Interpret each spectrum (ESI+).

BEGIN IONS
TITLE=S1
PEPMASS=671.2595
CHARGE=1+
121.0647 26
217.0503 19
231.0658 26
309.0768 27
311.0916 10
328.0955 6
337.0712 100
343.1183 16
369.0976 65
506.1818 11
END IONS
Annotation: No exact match. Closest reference: a known compound, COc1cc(C2c3c(cc(OC)c(O)c3OC)C=C(C(=O)NCCc3ccc(O)cc3)C2C(=O)NCCc2ccc(O)cc2)cc(OC)c1O ([M+H]+ 685.2756), shifted by -14.0157 (-CH2). 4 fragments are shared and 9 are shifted. Formula C37H38N2O10, [M+H]+. Likely change: one CH2 fewer (demethylated form or lower homolog). The formula is firmer than the structure. Eluted at 383 s.
Peaks:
  121.0647: C8H9O+
  309.0768: C21H11NO2+•
  311.0916: C18H15O5+
  328.0955: C21H14NO3+
  337.0712: C19H13O6+
  343.1183: C19H19O6+
  369.0976: C20H17O7+
  506.1818: C28H28NO8+

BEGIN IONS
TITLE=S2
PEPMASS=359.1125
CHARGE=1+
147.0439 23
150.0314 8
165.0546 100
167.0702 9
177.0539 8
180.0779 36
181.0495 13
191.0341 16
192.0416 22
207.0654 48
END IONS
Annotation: Likely formula C19H18O7 ([M+H]+, ion C19H19O7+). (p = 0.94). Eluted at 390 s.
Peaks:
  147.0439: C9H7O2+
  165.0546: C9H9O3+
  167.0702: C9H11O3+
  177.0539: C10H9O3+
  180.0779: C10H12O3+•
  181.0495: C9H9O4+
  191.0341: C10H7O4+
  192.0416: C10H8O4+•
  207.0654: C11H11O4+

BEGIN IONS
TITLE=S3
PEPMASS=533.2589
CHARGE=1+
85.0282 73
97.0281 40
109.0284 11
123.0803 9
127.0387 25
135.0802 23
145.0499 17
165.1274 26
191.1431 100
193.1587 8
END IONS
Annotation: The ion is C25H41O12+. (p = 0.98). Eluted at 391 s.
Peaks:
  85.0282: C4H5O2+
  97.0281: C5H5O2+
  109.0284: C6H5O2+
  123.0803: C8H11O+
  127.0387: C6H7O3+
  135.0802: C9H11O+
  145.0499: C6H9O4+
  165.1274: C11H17O+
  191.1431: C13H19O+
  193.1587: C13H21O+

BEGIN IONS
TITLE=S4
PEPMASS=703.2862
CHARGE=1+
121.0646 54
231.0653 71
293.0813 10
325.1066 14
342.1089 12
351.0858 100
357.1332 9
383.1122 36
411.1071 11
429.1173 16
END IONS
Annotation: Likely formula C38H42N2O11 ([M+H]+, ion C38H43N2O11+). (p = 0.95). Eluted at 397 s.
Peaks:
  121.0646: C8H9O+
  231.0653: C13H11O4+
  325.1066: C19H17O5+
  342.1089: C19H18O6+•
  351.0858: C20H15O6+
  357.1332: C20H21O6+
  383.1122: C21H19O7+
  411.1071: C22H19O8+
  429.1173: C22H21O9+

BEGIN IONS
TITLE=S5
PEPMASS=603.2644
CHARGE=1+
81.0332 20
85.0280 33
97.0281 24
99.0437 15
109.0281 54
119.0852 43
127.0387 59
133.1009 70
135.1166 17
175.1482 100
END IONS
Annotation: The ion is C28H43O14+. (p = 0.99). Eluted at 399 s.
Peaks:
  81.0332: C5H5O+
  85.0280: C4H5O2+
  97.0281: C5H5O2+
  99.0437: C5H7O2+
  109.0281: C6H5O2+
  119.0852: C9H11+
  127.0387: C6H7O3+
  133.1009: C10H13+
  135.1166: C10H15+
  175.1482: C13H19+

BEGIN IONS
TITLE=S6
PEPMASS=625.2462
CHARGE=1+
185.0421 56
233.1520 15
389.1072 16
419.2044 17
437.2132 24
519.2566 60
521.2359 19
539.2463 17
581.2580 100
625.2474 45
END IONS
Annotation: Likely formula C28H42O14 ([M+Na]+, ion C28H42NaO14+). (p = 0.95). Eluted at 399 s.
Peaks:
  185.0421: C6H10NaO5+
  389.1072: C16H21O11+
  437.2132: C21H34NaO8+
  519.2566: C26H40NaO9+
  539.2463: C25H40NaO11+ (loss of C3H2O3)
  581.2580: C27H42NaO12+ (loss of CO2)
  625.2474: precursor

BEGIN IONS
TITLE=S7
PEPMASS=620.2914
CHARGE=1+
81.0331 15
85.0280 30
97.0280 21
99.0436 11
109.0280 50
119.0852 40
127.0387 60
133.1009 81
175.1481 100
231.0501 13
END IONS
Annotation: Likely formula C28H42O14 ([M+NH4]+, ion C28H46NO14+). (p = 0.99). Eluted at 400 s.
Peaks:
  81.0331: C5H5O+
  85.0280: C4H5O2+
  97.0280: C5H5O2+
  99.0436: C5H7O2+
  109.0280: C6H5O2+
  119.0852: C9H11+
  127.0387: C6H7O3+
  133.1009: C10H13+
  175.1481: C13H19+
  231.0501: C9H11O7+

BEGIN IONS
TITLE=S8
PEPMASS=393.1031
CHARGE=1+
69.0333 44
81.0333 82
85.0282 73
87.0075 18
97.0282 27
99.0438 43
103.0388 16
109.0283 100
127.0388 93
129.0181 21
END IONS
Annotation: The ion is C15H21O12+. (p = 0.98). Eluted at 400 s.
Peaks:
  69.0333: C4H5O+
  81.0333: C5H5O+
  85.0282: C4H5O2+
  87.0075: C3H3O3+
  97.0282: C5H5O2+
  99.0438: C5H7O2+
  103.0388: C4H7O3+
  109.0283: C6H5O2+
  127.0388: C6H7O3+
  129.0181: C5H5O4+

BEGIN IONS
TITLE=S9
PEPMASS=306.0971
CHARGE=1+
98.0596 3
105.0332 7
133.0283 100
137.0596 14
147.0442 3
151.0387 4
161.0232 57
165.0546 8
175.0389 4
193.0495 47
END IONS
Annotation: The ion is C15H16NO6+. (p = 0.95). Eluted at 407 s.
Peaks:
  105.0332: C7H5O+
  133.0283: C8H5O2+
  137.0596: C8H9O2+
  161.0232: C9H5O3+
  165.0546: C9H9O3+
  193.0495: C10H9O4+

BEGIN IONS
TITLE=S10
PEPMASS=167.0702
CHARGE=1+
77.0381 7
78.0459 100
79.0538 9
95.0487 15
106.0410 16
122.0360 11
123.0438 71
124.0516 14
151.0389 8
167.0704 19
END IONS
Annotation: The ion is C9H11O3+. May be an in-source fragment. (p = 1.00). Eluted at 408 s.
Peaks:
  77.0381: C6H5+ (loss of C3H6O3)
  78.0459: C6H6+•
  79.0538: C6H7+ (loss of C3H4O3)
  95.0487: C6H7O+ (loss of C3H4O2)
  106.0410: C7H6O+•
  122.0360: C7H6O2+•
  123.0438: C7H7O2+ (loss of C2H4O)
  124.0516: C7H8O2+•
  151.0389: C8H7O3+ (loss of CH4)
  167.0704: precursor

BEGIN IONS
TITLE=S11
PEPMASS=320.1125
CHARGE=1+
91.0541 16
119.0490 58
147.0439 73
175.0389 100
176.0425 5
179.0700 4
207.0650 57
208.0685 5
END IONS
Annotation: The ion is C16H18NO6+. (p = 1.00). Eluted at 413 s.
Peaks:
  91.0541: C7H7+
  119.0490: C8H7O+
  147.0439: C9H7O2+
  175.0389: C10H7O3+
  179.0700: C10H11O3+
  207.0650: C11H11O4+

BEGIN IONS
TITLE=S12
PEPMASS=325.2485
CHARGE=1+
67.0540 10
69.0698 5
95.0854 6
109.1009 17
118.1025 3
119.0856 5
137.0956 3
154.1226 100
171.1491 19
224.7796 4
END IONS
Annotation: Likely formula C18H32N2O3 ([M+H]+, ion C18H33N2O3+). (p = 0.86). Eluted at 414 s.
Peaks:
  67.0540: C5H7+
  69.0698: C5H9+
  95.0854: C7H11+
  109.1009: C8H13+
  119.0856: C9H11+
  154.1226: C9H16NO+
  171.1491: C9H19N2O+

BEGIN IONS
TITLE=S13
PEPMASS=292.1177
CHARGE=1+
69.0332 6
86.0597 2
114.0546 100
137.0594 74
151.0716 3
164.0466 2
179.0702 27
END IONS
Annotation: Likely formula C15H17NO5 ([M+H]+, ion C15H18NO5+). (p = 0.88). Eluted at 417 s.
Peaks:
  69.0332: C4H5O+
  114.0546: C5H8NO2+
  137.0594: C8H9O2+
  179.0702: C10H11O3+
Possible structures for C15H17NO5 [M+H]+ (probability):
  COc1cc(CCC(=O)N2CCC3OC3C2=O)ccc1O 25%
  COc1ccc(CCC(=O)N2CCC3OC3C2=O)cc1O (in silico) 4%
  something else 71%

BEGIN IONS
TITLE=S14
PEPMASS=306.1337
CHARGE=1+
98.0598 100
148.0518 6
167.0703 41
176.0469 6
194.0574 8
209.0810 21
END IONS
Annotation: The ion is C16H20NO5+. (p = 1.00). Eluted at 420 s.
Peaks:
  98.0598: C5H8NO+
  167.0703: C9H11O3+
  209.0810: C11H13O4+ (loss of C5H7NO)

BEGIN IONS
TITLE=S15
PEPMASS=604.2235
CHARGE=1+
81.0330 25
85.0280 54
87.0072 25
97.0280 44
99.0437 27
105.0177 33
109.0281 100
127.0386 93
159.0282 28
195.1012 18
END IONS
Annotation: Likely formula C26H34O15 ([M+NH4]+, ion C26H38NO15+). (p = 0.98). Eluted at 426 s.
Peaks:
  81.0330: C5H5O+
  85.0280: C4H5O2+
  87.0072: C3H3O3+
  97.0280: C5H5O2+
  99.0437: C5H7O2+
  105.0177: C3H5O4+
  109.0281: C6H5O2+
  127.0386: C6H7O3+
  159.0282: C6H7O5+
  195.1012: C11H15O3+

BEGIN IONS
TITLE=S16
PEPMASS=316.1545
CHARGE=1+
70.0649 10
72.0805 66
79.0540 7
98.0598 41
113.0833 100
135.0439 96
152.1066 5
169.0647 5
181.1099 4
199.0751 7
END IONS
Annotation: The ion is C18H22NO4+. (p = 0.99). Eluted at 435 s.
Peaks:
  70.0649: C4H8N+
  72.0805: C4H10N+
  79.0540: C6H7+
  98.0598: C5H8NO+
  135.0439: C8H7O2+
  152.1066: C9H14NO+
  169.0647: C12H9O+
  199.0751: C13H11O2+

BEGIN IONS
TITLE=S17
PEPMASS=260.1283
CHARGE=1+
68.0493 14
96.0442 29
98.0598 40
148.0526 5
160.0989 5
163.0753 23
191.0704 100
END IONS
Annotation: Likely formula C15H17NO3 ([M+H]+, ion C15H18NO3+). (p = 0.96). Eluted at 438 s.
Peaks:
  68.0493: C4H6N+
  96.0442: C5H6NO+
  98.0598: C5H8NO+
  163.0753: C10H11O2+ (loss of C5H7NO)
  191.0704: C11H11O3+ (loss of C4H7N)
Possible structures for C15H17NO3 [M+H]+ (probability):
  COc1ccc(C=CC(=O)N2CC=CC2)cc1OC (in silico) 12%
  something else 88%

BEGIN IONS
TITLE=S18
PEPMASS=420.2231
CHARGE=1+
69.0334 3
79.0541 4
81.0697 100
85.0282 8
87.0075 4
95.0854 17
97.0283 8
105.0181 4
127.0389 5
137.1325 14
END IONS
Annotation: Likely formula C19H30O9 ([M+NH4]+, ion C19H34NO9+). (p = 0.98). Eluted at 444 s.
Peaks:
  81.0697: C6H9+
  85.0282: C4H5O2+
  95.0854: C7H11+
  97.0283: C5H5O2+
  127.0389: C6H7O3+
  137.1325: C10H17+
Possible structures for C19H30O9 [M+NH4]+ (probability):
  C=CC(C)(CCC=C(C)C)OC1OC(COC(=O)CC(=O)O)C(O)C(O)C1O 44%
  CC(C)=CCCC(C)=CCOC1OC(COC(=O)CC(=O)O)C(O)C(O)C1O 33%
  something else 23%

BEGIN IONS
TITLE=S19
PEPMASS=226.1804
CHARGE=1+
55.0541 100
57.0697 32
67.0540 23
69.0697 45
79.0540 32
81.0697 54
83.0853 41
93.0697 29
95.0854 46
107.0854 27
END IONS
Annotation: The ion is C13H24NO2+. (p = 1.00). Eluted at 452 s.
Peaks:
  55.0541: C4H7+
  57.0697: C4H9+
  67.0540: C5H7+
  69.0697: C5H9+
  79.0540: C6H7+
  81.0697: C6H9+
  83.0853: C6H11+
  93.0697: C7H9+
  95.0854: C7H11+
  107.0854: C8H11+

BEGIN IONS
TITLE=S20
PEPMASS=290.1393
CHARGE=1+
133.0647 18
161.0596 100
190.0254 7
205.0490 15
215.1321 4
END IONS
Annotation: The ion is C16H20NO4+. (p = 0.96). Eluted at 452 s.
Peaks:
  133.0647: C9H9O+
  161.0596: C10H9O2+
  205.0490: C11H9O4+ (loss of C5H11N)

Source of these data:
Source: Piper
MS platform: Orbitrap ID-X
Preparation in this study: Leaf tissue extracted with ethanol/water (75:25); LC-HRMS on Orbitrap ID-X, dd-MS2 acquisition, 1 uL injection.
Extract: ethanol/water 75:25
Material: leaf
Method: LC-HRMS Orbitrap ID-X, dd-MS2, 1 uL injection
Study: Piper Plants LC-HRMS Screening
Accession: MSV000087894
